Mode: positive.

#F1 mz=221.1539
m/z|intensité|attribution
81.0702|0.09|C6H9+
83.0856|0.27|C6H11+
93.0700|0.07|C7H9+
95.0856|0.17|C7H11+
107.0856|0.27|C8H11+
109.0648|0.09|C7H9O+
109.1014|0.42|C8H13+
111.0806|0.80|C7H11O+
119.0858|0.18|C9H11+
121.0648|0.43|C8H9O+
121.1014|0.17|C9H13+
123.0807|0.09|C8H11O+
123.1166|0.07|C9H15+
133.1011|0.22|C10H13+
135.1171|0.09|C10H15+
137.0596|0.11|C8H9O2+
137.0961|0.69|C9H13O+
151.0754|0.07|C9H11O2+
151.1118|0.09|C10H15O+
153.0913|0.39|C9H13O2+
161.0963|1.00|C11H13O+
165.0545|0.11|
165.0913|0.56|C10H13O2+
175.1483|0.54|C13H19+
179.1062|0.17|C11H15O2+
193.1586|0.99|C13H21O+
203.1440|0.07|C14H19O+
221.1540|0.57|C14H21O2+ (precursor)
Interpretation: Composition C14H21O2+; not identified further. Elutes at 4 s.

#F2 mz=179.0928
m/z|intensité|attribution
95.0605|0.26|C5H7N2+
105.0333|0.07|
120.0558|0.05|C6H6N3+
137.0823|1.00|C6H9N4+
179.0931|0.13|C8H11N4O+ (precursor)
Interpretation: Composition C8H11N4O+; not identified further. Elutes at 6 s.

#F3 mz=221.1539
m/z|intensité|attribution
83.0494|0.07|C5H7O+
83.0858|0.22|C6H11+
95.0856|0.18|C7H11+
105.0698|0.19|C8H9+
107.0856|0.22|C8H11+
109.0649|0.16|C7H9O+
109.1012|0.47|C8H13+
111.0806|0.60|C7H11O+
119.0857|0.16|C9H11+
121.0648|0.34|C8H9O+
121.1014|0.15|C9H13+
123.0808|0.07|C8H11O+
133.1012|0.24|C10H13+
134.1091|0.06|
135.0811|0.06|C9H11O+
137.0599|0.10|C8H9O2+
137.0960|0.64|C9H13O+
147.1180|0.06|
151.1122|0.17|C10H15O+
153.0912|0.32|C9H13O2+
161.0962|0.97|C11H13O+
165.0555|0.14|
165.0913|0.50|C10H13O2+
175.1124|0.06|C12H15O+
175.1486|0.53|C13H19+
179.1068|0.18|C11H15O2+
193.1589|1.00|C13H21O+
221.1539|0.59|C14H21O2+ (precursor)
Interpretation: Composition C14H21O2+; not identified further. Elutes at 9 s.

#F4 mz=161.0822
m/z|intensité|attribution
79.0294|0.12|C4H3N2+
91.0544|0.03|
92.0496|0.08|C6H6N+
93.0449|0.48|C5H5N2+
95.0605|0.12|C5H7N2+
96.0443|0.17|
97.0286|0.04|
105.0701|0.16|
107.0607|0.04|C6H7N2+
111.0556|0.08|
113.0231|0.03|
119.0603|0.14|C7H7N2+
120.0558|0.80|C6H6N3+
121.0638|0.23|C6H7N3+•
133.0652|0.10|
133.1011|0.12|
134.0713|0.18|C7H8N3+
143.0851|0.04|
146.0728|0.09|
161.0824|1.00|C8H9N4+ (precursor)
Interpretation: Composition C8H9N4+; not identified further. Elutes at 11 s.

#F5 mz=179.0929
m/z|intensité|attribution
95.0605|0.27|C5H7N2+
105.0336|0.04|
120.0561|0.05|C6H6N3+
137.0823|1.00|C6H9N4+
179.0928|0.14|C8H11N4O+ (precursor)
Interpretation: Composition C8H11N4O+; not identified further. Elutes at 11 s.

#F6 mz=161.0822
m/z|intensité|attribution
79.0293|0.12|C4H3N2+
92.0494|0.11|C6H6N+
93.0449|0.54|C5H5N2+
95.0606|0.15|C5H7N2+
96.0443|0.21|
105.0700|0.13|
108.0556|0.05|C5H6N3+
111.0555|0.11|
113.0232|0.08|
119.0605|0.21|C7H7N2+
120.0557|0.89|C6H6N3+
121.0636|0.32|C6H7N3+•
133.0648|0.13|
133.1017|0.14|
134.0714|0.13|C7H8N3+
146.0727|0.08|
161.0823|1.00|C8H9N4+ (precursor)
Interpretation: Composition C8H9N4+; not identified further. Elutes at 16 s.

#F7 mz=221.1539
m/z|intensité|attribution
81.0700|0.07|C6H9+
83.0857|0.25|C6H11+
95.0856|0.19|C7H11+
105.0699|0.09|C8H9+
107.0859|0.21|C8H11+
109.0645|0.06|C7H9O+
109.1013|0.56|C8H13+
111.0805|0.68|C7H11O+
119.0856|0.21|C9H11+
121.0647|0.41|C8H9O+
121.1012|0.08|C9H13+
123.0806|0.16|C8H11O+
123.1168|0.19|C9H15+
133.1011|0.28|C10H13+
135.0807|0.20|C9H11O+
135.1167|0.08|C10H15+
137.0599|0.18|C8H9O2+
137.0961|0.64|C9H13O+
147.1168|0.06|C11H15+
153.0912|0.49|C9H13O2+
161.0965|0.99|C11H13O+
165.0547|0.21|
165.0913|0.58|C10H13O2+
175.1485|0.58|C13H19+
179.1071|0.19|C11H15O2+
193.1585|1.00|C13H21O+
203.1433|0.09|C14H19O+
221.1535|0.69|C14H21O2+ (precursor)
Interpretation: Composition C14H21O2+; not identified further. Elutes at 20 s.

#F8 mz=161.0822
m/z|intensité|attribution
79.0293|0.09|C4H3N2+
92.0494|0.10|C6H6N+
93.0448|0.58|C5H5N2+
95.0603|0.12|C5H7N2+
96.0445|0.19|
97.0285|0.08|
105.0699|0.16|
108.0557|0.08|C5H6N3+
111.0553|0.06|
113.0234|0.12|
119.0603|0.13|C7H7N2+
120.0557|0.87|C6H6N3+
121.0637|0.29|C6H7N3+•
133.0652|0.11|
133.1014|0.16|
134.0711|0.18|C7H8N3+
146.0725|0.10|
161.0824|1.00|C8H9N4+ (precursor)
Interpretation: Composition C8H9N4+; not identified further. Elutes at 21 s.

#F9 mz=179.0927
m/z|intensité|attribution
95.0604|0.22|C5H7N2+
105.0336|0.08|
137.0823|1.00|C6H9N4+
179.0927|0.13|C8H11N4O+ (precursor)
Interpretation: Composition C8H11N4O+; not identified further. Elutes at 22 s.

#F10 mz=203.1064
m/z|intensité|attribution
133.1013|0.07|C10H13+
161.0962|1.00|C11H13O+
203.1068|0.12|C13H15O2+ (precursor)
Interpretation: Composition C13H15O2+; not identified further. Elutes at 23 s.

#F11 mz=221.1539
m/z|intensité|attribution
81.0702|0.16|C6H9+
83.0857|0.33|C6H11+
95.0856|0.10|C7H11+
105.0697|0.18|C8H9+
107.0857|0.26|C8H11+
109.1011|0.44|C8H13+
111.0806|0.79|C7H11O+
119.0855|0.21|C9H11+
121.0650|0.41|C8H9O+
121.1014|0.20|C9H13+
123.0799|0.10|C8H11O+
123.1164|0.08|C9H15+
133.1011|0.23|C10H13+
135.0804|0.18|C9H11O+
135.1166|0.08|C10H15+
137.0602|0.18|C8H9O2+
137.0961|0.73|C9H13O+
151.1116|0.17|C10H15O+
153.0915|0.47|C9H13O2+
161.0961|1.00|C11H13O+
163.1113|0.08|C11H15O+
165.0916|0.51|C10H13O2+
175.1118|0.08|C12H15O+
175.1482|0.44|C13H19+
179.1064|0.10|C11H15O2+
193.1587|0.86|C13H21O+
203.1431|0.09|C14H19O+
221.1541|0.63|C14H21O2+ (precursor)
Interpretation: Composition C14H21O2+; not identified further. Elutes at 25 s.

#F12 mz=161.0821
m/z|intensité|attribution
79.0294|0.12|C4H3N2+
80.0497|0.04|C5H6N+
91.0542|0.05|
92.0497|0.04|C6H6N+
93.0449|0.55|C5H5N2+
94.0526|0.04|
95.0605|0.10|C5H7N2+
96.0448|0.19|
97.0282|0.04|
105.0700|0.16|
111.0550|0.07|
113.0233|0.13|
119.0604|0.16|C7H7N2+
120.0558|0.84|C6H6N3+
121.0640|0.19|C6H7N3+•
133.0647|0.05|
133.1014|0.26|
134.0712|0.18|C7H8N3+
143.0342|0.03|
143.0859|0.04|
146.0728|0.12|
161.0825|1.00|C8H9N4+ (precursor)
Interpretation: Composition C8H9N4+; not identified further. Elutes at 27 s.

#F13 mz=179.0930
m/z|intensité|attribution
95.0606|0.25|C5H7N2+
105.0339|0.09|
120.0556|0.05|C6H6N3+
137.0823|1.00|C6H9N4+
161.0821|0.04|C8H9N4+
179.0926|0.13|C8H11N4O+ (precursor)
Interpretation: Composition C8H11N4O+; not identified further. Elutes at 27 s.

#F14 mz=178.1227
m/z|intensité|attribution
91.0543|0.13|C7H7+
119.0492|0.40|C8H7O+
178.1227|1.00|C11H16NO+ (precursor)
Interpretation: Composition C11H16NO+; not identified further. Elutes at 32 s.
Structure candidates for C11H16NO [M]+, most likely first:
- trimethyl(phenacyl)azanium, C[N+](C)(C)CC(=O)c1ccccc1: 0.14
- (2-formylphenyl)methyl-trimethylazanium, C[N+](C)(C)Cc1ccccc1C=O: 0.09
- trimethyl-(4-methylbenzoyl)azanium, Cc1ccc(C(=O)[N+](C)(C)C)cc1: 0.07
- [(E)-2-(4-hydroxyphenyl)ethenyl]-trimethylazanium, C[N+](C)(C)C=Cc1ccc(O)cc1: 0.06
- none of these: 0.64

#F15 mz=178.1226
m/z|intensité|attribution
91.0543|0.13|C7H7+
119.0492|0.40|C8H7O+
131.9743|0.02|
178.1227|1.00|C11H16NO+ (precursor)
Interpretation: Composition C11H16NO+; not identified further. Elutes at 37 s.
Structure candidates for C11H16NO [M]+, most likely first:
- trimethyl(phenacyl)azanium, C[N+](C)(C)CC(=O)c1ccccc1: 0.14
- (2-formylphenyl)methyl-trimethylazanium, C[N+](C)(C)Cc1ccccc1C=O: 0.09
- trimethyl-(4-methylbenzoyl)azanium, Cc1ccc(C(=O)[N+](C)(C)C)cc1: 0.07
- [(E)-2-(4-hydroxyphenyl)ethenyl]-trimethylazanium, C[N+](C)(C)C=Cc1ccc(O)cc1: 0.06
- none of these: 0.64

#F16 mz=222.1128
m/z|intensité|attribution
91.0543|0.11|C7H7+
119.0492|0.36|C8H7O+
135.0440|0.09|C8H7O2+
156.0023|0.02|
163.0392|0.19|C9H7O3+
163.0760|0.02|C10H11O2+
178.1228|0.37|C11H16NO+
198.9774|0.03|
222.1126|1.00|C12H16NO3+ (precursor)
Interpretation: Composition C12H16NO3+; not identified further. Elutes at 40 s.

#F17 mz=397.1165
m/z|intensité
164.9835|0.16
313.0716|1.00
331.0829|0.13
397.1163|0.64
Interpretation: No annotation. Elutes at 42 s.

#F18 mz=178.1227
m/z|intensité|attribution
91.0543|0.11|C7H7+
113.9636|0.02|
119.0492|0.39|C8H7O+
131.9745|0.02|
178.1227|1.00|C11H16NO+ (precursor)
Interpretation: Composition C11H16NO+; not identified further. Elutes at 49 s.
Structure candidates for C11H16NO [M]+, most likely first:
- trimethyl(phenacyl)azanium, C[N+](C)(C)CC(=O)c1ccccc1: 0.14
- (2-formylphenyl)methyl-trimethylazanium, C[N+](C)(C)Cc1ccccc1C=O: 0.09
- trimethyl-(4-methylbenzoyl)azanium, Cc1ccc(C(=O)[N+](C)(C)C)cc1: 0.07
- [(E)-2-(4-hydroxyphenyl)ethenyl]-trimethylazanium, C[N+](C)(C)C=Cc1ccc(O)cc1: 0.06
- none of these: 0.64

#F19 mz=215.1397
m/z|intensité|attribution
85.0398|0.21|C3H5N2O+
86.0966|0.34|C5H12N+
95.0856|0.05|C7H11+
101.0710|0.18|C4H9N2O+
113.0708|0.19|C5H9N2O+
114.0913|0.04|C6H12NO+
141.0659|0.75|C6H9N2O2+
141.1022|0.81|C7H13N2O+
141.1383|0.04|C8H17N2+
153.1021|0.06|C8H13N2O+
169.1337|1.00|C9H17N2O+
187.1441|0.28|C9H19N2O2+
197.1284|0.62|C10H17N2O2+
215.1418|0.48|
Interpretation: Likely formula C10H18N2O3 ([M+H]+, ion C10H19N2O3+). Elutes at 49 s.
Structure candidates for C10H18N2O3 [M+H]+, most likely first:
- CC(C)CC1NC(=O)C(C(C)O)NC1=O: 0.19
- 3-butan-2-yl-6-(1-hydroxyethyl)piperazine-2,5-dione, CCC(C)C1NC(=O)C(C(C)O)NC1=O (in silico): 0.05
- none of these: 0.76

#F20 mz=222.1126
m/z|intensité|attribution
91.0542|0.09|C7H7+
119.0492|0.35|C8H7O+
135.0441|0.07|C8H7O2+
163.0390|0.19|C9H7O3+
163.0752|0.01|C10H11O2+
178.1227|0.33|C11H16NO+
222.1127|1.00|C12H16NO3+ (precursor)
Interpretation: Composition C12H16NO3+; not identified further. Elutes at 49 s.

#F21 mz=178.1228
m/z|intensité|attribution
91.0543|0.14|C7H7+
119.0492|0.39|C8H7O+
178.1227|1.00|C11H16NO+ (precursor)
Interpretation: Composition C11H16NO+; not identified further. Elutes at 54 s.
Structure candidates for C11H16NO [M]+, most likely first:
- trimethyl(phenacyl)azanium, C[N+](C)(C)CC(=O)c1ccccc1: 0.14
- (2-formylphenyl)methyl-trimethylazanium, C[N+](C)(C)Cc1ccccc1C=O: 0.09
- trimethyl-(4-methylbenzoyl)azanium, Cc1ccc(C(=O)[N+](C)(C)C)cc1: 0.07
- [(E)-2-(4-hydroxyphenyl)ethenyl]-trimethylazanium, C[N+](C)(C)C=Cc1ccc(O)cc1: 0.06
- none of these: 0.64

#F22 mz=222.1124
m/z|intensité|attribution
91.0543|0.13|C7H7+
119.0492|0.49|C8H7O+
135.0437|0.09|C8H7O2+
148.0755|0.05|C9H10NO+
163.0390|0.20|C9H7O3+
163.0758|0.05|C10H11O2+
178.1227|0.37|C11H16NO+
222.1127|1.00|C12H16NO3+ (precursor)
Interpretation: Composition C12H16NO3+; not identified further. Elutes at 55 s.

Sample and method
Organism: Amycolatopsis
MS platform: Q-Exactive
Preparation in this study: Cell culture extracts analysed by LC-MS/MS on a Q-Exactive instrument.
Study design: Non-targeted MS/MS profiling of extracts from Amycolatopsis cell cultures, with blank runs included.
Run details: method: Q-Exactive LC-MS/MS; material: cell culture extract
Project: Amycolatopsis Extracts
